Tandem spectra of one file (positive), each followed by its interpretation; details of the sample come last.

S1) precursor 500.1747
above 70% of base peak: 181.049 [C9H9O4+]
10-30%: 343.099 [C15H19O9+]	182.053
below 10%: 325.087	199.059 [C9H11O5+]	167.069 [C9H11O3+]
Annotation: C22H30NO12+; most likely C22H26O12 as [M+NH4]+. No structure assigned. Confidence 0.96. Observed at 170 s.
Candidates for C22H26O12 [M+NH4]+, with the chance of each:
- 4-Hydroxy-2-methoxyphenol 1-O-(6-O-syringoyl)glucoside, COc1cc(O)ccc1OC1OC(COC(=O)c2cc(OC)c(O)c(OC)c2)C(O)C(O)C1O (0.23)
- COc1cc(OC2OC(COC(=O)c3cc(OC)c(O)c(OC)c3)C(O)C(O)C2O)ccc1O (0.12)
- not listed (0.65)

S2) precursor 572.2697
above 70% of base peak: 423.201 [C22H31O8+]	405.191 [C22H29O7+]	167.071 [C9H11O3+]
30-70%: 193.088
10-30%: 424.201	406.194	387.182	355.154	343.101 [C15H19O9+]	249.112 [C14H17O4+]	181.085 [C10H13O3+]	181.049 [C9H9O4+]	163.077
below 10%: 393.199	388.188	375.180 [C21H27O6+]	323.132 [C13H23O9+]	237.116	233.117 [C14H17O3+]	221.112	177.096	168.074
Annotation: Composition C27H42NO12+; not identified further. Confidence 1.00. Observed at 177 s.

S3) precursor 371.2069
above 70% of base peak: 209.153 [C13H21O2+]	133.100 [C10H13+]
30-70%: 191.143 [C13H19O+]
10-30%: 371.209 [C19H31O7+ precursor]	369.223	191.108 [C12H15O2+]	137.094
below 10%: 343.058	310.110	307.090	283.175 [C12H27O7+]	259.082 [C11H15O7+]	225.035	224.078	209.009	203.110	193.048 [C10H9O4+]	173.127	163.144	151.107	145.098	135.078
Annotation: Composition C19H31O7+; not identified further. Confidence 0.95. Observed at 180 s.

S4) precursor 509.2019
above 70% of base peak: 181.051 [C9H9O4+]
10-30%: 343.105	182.056
below 10%: 344.103	325.091 [C15H17O8+]	199.063
Annotation: C25H33O11+; most likely C25H32O11 as [M+H]+. No structure assigned. Likely class: Tannins. Confidence 0.94. Observed at 197 s.

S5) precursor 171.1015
above 70% of base peak: 153.091 [C9H13O2+]
10-30%: 156.036	153.126	137.011	131.036	127.076 [C7H11O2+]	125.093	117.073	114.967	111.080 [C7H11O+]	109.098	107.082	107.054	99.044 [C5H7O2+]
below 10%: 165.043	135.087
Annotation: C9H15O3+; most likely C9H14O3 as [M+H]+. No structure assigned. Confidence 0.93. Observed at 225 s.

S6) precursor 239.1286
above 70% of base peak: 163.075 [C10H11O2+]
10-30%: 164.082	131.031	105.033 [C7H5O+]
below 10%: 239.126 [C13H19O4+ precursor]
Annotation: C13H19O4+; most likely C13H18O4 as [M+H]+. No structure assigned. Likely class: Benzene and substituted derivatives. Confidence 0.96. Observed at 241 s.
Candidates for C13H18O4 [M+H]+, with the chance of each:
- 1-(2-hydroxypropoxy)propan-2-yl benzoate, CC(O)COCC(C)OC(=O)c1ccccc1 (0.30)
- 3-(3-hydroxypropoxy)propyl benzoate, O=C(OCCCOCCCO)c1ccccc1 (0.12)
- 2-(2-hydroxypropoxy)propyl benzoate, CC(O)COC(C)COC(=O)c1ccccc1 (0.06)
- 1-(1-hydroxypropan-2-yloxy)propan-2-yl benzoate, CC(CO)OCC(C)OC(=O)c1ccccc1 (0.06)
- 2-(1-hydroxypropan-2-yloxy)propyl benzoate, CC(CO)OC(C)COC(=O)c1ccccc1 (0.03)
- not listed (0.43)

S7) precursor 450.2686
above 70% of base peak: 245.140
30-70%: 415.232 [C21H35O8+]	227.129 [C12H19O4+]
10-30%: 416.237	246.142	125.096 [C8H13O+]
below 10%: 448.286	433.244 [C21H37O9+]	397.222 [C21H33O7+]	233.091	190.114	189.113 [C9H17O4+]	172.110	171.104	149.091	97.101 [C7H13+]
Annotation: Composition C21H40NO9+; not identified further. Likely class: Glycerolipids. Confidence 0.99. Observed at 257 s.

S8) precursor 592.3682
above 70% of base peak: 557.333 [C29H49O10+]	387.238 [C20H35O7+]
30-70%: 575.344 [C29H51O11+]	558.332	415.235 [C21H35O8+]	369.229 [C20H33O6+]	227.129 [C12H19O4+]
10-30%: 576.346	539.325	416.239	397.224	388.241	370.235	245.140 [C12H21O5+]	228.129	189.114	171.102 [C9H15O3+]
below 10%: 577.345	559.333	540.322	537.345	399.239 [C21H35O7+]
Annotation: Composition C29H54NO11+; not identified further. Confidence 0.96. Observed at 309 s.

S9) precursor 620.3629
above 70% of base peak: 585.323 [C30H49O11+]	415.235 [C21H35O8+]	227.126 [C12H19O4+]
30-70%: 397.219 [C21H33O7+]
10-30%: 620.365 [C30H54NO12+ precursor]	603.332 [C30H51O12+]	586.318 [C29H48NO11+]	567.318 [C30H47O10+]	416.240	398.218 [C20H32NO7+]	245.140 [C12H21O5+]	189.112 [C9H17O4+]	171.103
below 10%: 617.363	604.327 [C29H50NO12+]	568.323	417.252	402.231 [C16H36NO10+]	401.208	379.210	357.210 [C15H33O9+]	228.137 [C15H18NO+]
Annotation: Composition C30H54NO12+; not identified further. Confidence 0.97. Observed at 315 s.

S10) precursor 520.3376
above 70% of base peak: 520.333
30-70%: 517.387	184.071	104.106 [C5H14NO+]
10-30%: 518.388	518.336	518.316	517.313	503.318	502.319	501.294	309.164	223.104	175.105
below 10%: 509.994	307.155	289.144	263.170	239.180 [C18H23+]	231.122	207.092	85.066
Annotation: lysophosphatidylcholine; LPC 18:2; C26H50NO7P; [M+H]+. Observed at 343 s.

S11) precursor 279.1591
above 70% of base peak: 149.024 [C8H5O3+]
30-70%: 173.042
10-30%: 261.242	223.096 [C12H15O4+]	205.087 [C12H13O3+]
below 10%: 262.253	245.202	240.101	234.196	221.156	218.114	215.035	199.173	186.139	175.144	164.935	157.044	121.027	113.094	99.042	95.085 [C7H11+]	91.057
Annotation: C16H23O4+; most likely C16H22O4 as [M+H]+. No structure assigned. Likely class: Benzene and substituted derivatives. Confidence 0.94. Observed at 378 s.
Candidates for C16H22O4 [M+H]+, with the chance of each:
- Dibutyl phthalate, CCCCOC(=O)c1ccccc1C(=O)OCCCC (0.15)
- Dibutyl terephthalate, CCCCOC(=O)c1ccc(C(=O)OCCCC)cc1 (0.03)
- not listed (0.82)

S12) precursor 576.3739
above 70% of base peak: 541.335 [C29H49O9+]	415.233 [C21H35O8+]	371.242 [C20H35O6+]	227.127 [C12H19O4+]
30-70%: 397.220
10-30%: 576.369 [C29H54NO10+ precursor]	574.362	559.343 [C29H51O10+]	543.341	542.350	398.216	372.240 [C19H34NO6+]	189.106	187.154	171.105	125.099	108.087
below 10%: 482.323	429.243	245.144	107.053	95.087
Annotation: Composition C29H54NO10+; not identified further. Likely class: Glycerolipids. Confidence 0.94. Observed at 382 s.

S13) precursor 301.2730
above 70% of base peak: 283.263 [C18H35O2+]
30-70%: 284.262	237.223 [C16H29O+]
10-30%: 281.238	219.212	199.178	95.085 [C7H11+]	91.056
below 10%: 266.257	263.198	259.053	253.138	220.222	200.178	196.179	151.111 [C10H15O+]	137.131	137.055	131.083	97.106	96.086	93.066
Annotation: Composition C18H37O3+; not identified further. Confidence 0.98. Observed at 440 s.
Candidates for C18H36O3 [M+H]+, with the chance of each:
- 2-hydroxyoctadecanoate, CCCCCCCCCCCCCCCCC(O)C(=O)O (0.24)
- 2-Hydroxyethyl palmitate, CCCCCCCCCCCCCCCC(=O)OCCO (0.05)
- not listed (0.71)

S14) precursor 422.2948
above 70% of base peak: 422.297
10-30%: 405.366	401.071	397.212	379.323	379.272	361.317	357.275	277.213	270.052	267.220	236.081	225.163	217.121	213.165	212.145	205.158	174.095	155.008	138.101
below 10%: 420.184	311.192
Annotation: No confident match or formula. Observed at 467 s.

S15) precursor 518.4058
above 70% of base peak: 483.370 [C28H51O6+]	227.129 [C12H19O4+]
30-70%: 313.274 [C19H37O3+]	245.141
10-30%: 484.375	189.113 [C9H17O4+]	171.102 [C9H15O3+]
below 10%: 485.380	481.356	314.281	246.147	239.242	228.133
Annotation: Composition C28H56NO7+; not identified further. Likely class: Glycerolipids. Confidence 1.00. Observed at 470 s.

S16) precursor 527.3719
above 70% of base peak: 467.352 [C31H47O3+]
30-70%: 468.354	449.343 [C31H45O2+]	151.111 [C10H15O+]
10-30%: 450.347	407.332 [C29H43O+]	357.246	329.250	213.163 [C16H21+]	201.163 [C15H21+]	187.153	175.150	109.099	95.083
below 10%: 527.368 [C33H51O5+ precursor]	525.349	509.380	389.325 [C22H45O5+]	355.257	330.254	202.168	189.164 [C14H21+]
Annotation: Composition C33H51O5+; not identified further. Confidence 0.99. Observed at 479 s.
Candidates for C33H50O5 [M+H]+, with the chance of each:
- COC(=O)C12CCC3(C)C(=CCC4C5(C)CCC(=O)C(C)(C)C5CCC43C)C1CC(C)(C)C(OC(C)=O)C2 (0.06)
- COC(=O)C12CCC(C)=C(C=CC34OC3(C)CCC3C(C)(C)C(OC(C)=O)CCC34C)C1CC(C)(C)CC2 (0.05)
- not listed (0.89)

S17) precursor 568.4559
above 70% of base peak: 295.191 [C17H27O4+]
10-30%: 296.194	277.180 [C17H25O3+]	195.102 [C11H15O3+]
below 10%: 279.198	213.110 [C11H17O4+]	196.104	183.102 [C10H15O3+]	167.104
Annotation: C33H62NO6+; most likely C33H58O6 as [M+NH4]+. No structure assigned. Confidence 0.91. Observed at 526 s.

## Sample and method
Mass spectrometer: maXis
Study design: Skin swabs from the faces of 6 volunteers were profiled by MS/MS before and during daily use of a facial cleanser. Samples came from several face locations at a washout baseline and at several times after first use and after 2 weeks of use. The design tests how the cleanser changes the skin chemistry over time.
Run type: blank
Title: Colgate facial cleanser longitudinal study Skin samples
